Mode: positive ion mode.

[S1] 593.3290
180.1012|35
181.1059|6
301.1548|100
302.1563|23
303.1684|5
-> Peaks explained: 303.1684 C17H23N2O3+, 180.1012 C10H14NO2+. Ion formula C33H45N4O6+; adduct and structure open. Likely class: Tetrapyrroles and derivatives. (p = 1.00). RT = 6.8 min

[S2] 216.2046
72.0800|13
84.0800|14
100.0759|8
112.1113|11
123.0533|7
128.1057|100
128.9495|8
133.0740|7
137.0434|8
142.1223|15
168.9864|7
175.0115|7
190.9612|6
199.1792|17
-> Main product ions: 199.1792 C11H23N2O+, 142.1223 C8H16NO+, 128.1057 C7H14NO+, 84.0800 C5H10N+. Ion C11H26N3O+, likely [M+H]+ of C11H25N3O; structure open. Likely class: Carboximidic acids and derivatives. (p = 0.94). RT = 0.3 min.
Ranked candidates for C11H25N3O [M+H]+: 11% CCCC(=O)NCCCNCCCCN (in silico); 4% N-[3-(4-aminobutylamino)propyl]-2-methylpropanamide, CC(C)C(=O)NCCCNCCCCN (in silico); 85% other

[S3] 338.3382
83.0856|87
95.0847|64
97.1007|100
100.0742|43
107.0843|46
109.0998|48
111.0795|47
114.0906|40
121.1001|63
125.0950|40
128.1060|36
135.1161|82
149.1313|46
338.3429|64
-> Assigned ions: 97.1007 C7H13+, 83.0856 C6H11+. Level 3: related to FA 18:1 amide, with +C4H8 (+56.0626 Da). 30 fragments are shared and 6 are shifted. So [M+H]+ of C22H43NO. Likely change: C4H8 more (longer chain). The scaffold is a hypothesis. RT = 9.7 min

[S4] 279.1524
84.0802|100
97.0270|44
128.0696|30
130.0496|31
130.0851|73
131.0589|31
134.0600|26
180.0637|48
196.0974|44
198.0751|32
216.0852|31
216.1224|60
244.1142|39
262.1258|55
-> Fragments: 262.1258 C11H20NO6+, 216.1224 C10H18NO4+, 130.0851 C6H12NO2+, 84.0802 C5H10N+. Ion formula C11H23N2O6+; adduct and structure open. (p = 0.99). RT = 0.2 min.
Ranked candidates for C11H22N2O6 [M+H]+: 14% NC(CCCCNCC(=O)C(O)C(O)CO)C(=O)O; 86% other

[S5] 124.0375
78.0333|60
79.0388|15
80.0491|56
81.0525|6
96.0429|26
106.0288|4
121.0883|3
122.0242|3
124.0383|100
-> Fragments: 96.0429 C5H6NO+, 80.0491 C5H6N+, 78.0333 C5H4N+. nicotinic acid, C6H5NO2, [M+H]+, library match (level 2). SMILES O=C(O)c1cccnc1 Ambiguous: Isonicotinic acid (O=C(O)c1ccncc1) fits too. Belongs to Pyridines and derivatives. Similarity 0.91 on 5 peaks. RT = 0.3 min

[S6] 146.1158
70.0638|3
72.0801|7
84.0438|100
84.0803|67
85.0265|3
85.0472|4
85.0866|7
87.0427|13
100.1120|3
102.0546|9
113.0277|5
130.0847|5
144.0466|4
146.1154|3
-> Main product ions: 130.0847 C6H12NO2+, 102.0546 C4H8NO2+, 87.0427 C4H7O2+, 84.0803 C5H10N+, 84.0438 C4H6NO+, 72.0801 C4H10N+. Ion formula C7H16NO2+; adduct and structure open. Likely class: Carboxylic acids and derivatives. (p = 1.00). RT = 0.2 min

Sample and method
Organism or sample type: Mus musculus
Acquired on: maXis
Preparation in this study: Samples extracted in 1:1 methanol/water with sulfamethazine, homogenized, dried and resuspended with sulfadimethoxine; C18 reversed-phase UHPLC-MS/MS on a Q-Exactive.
Genotype: TH-Cre
Time: day 10 final
Treatment: control virus (no DREADD) with C21
Material: cecal contents
Tags: mouse, enteric nervous system
MassIVE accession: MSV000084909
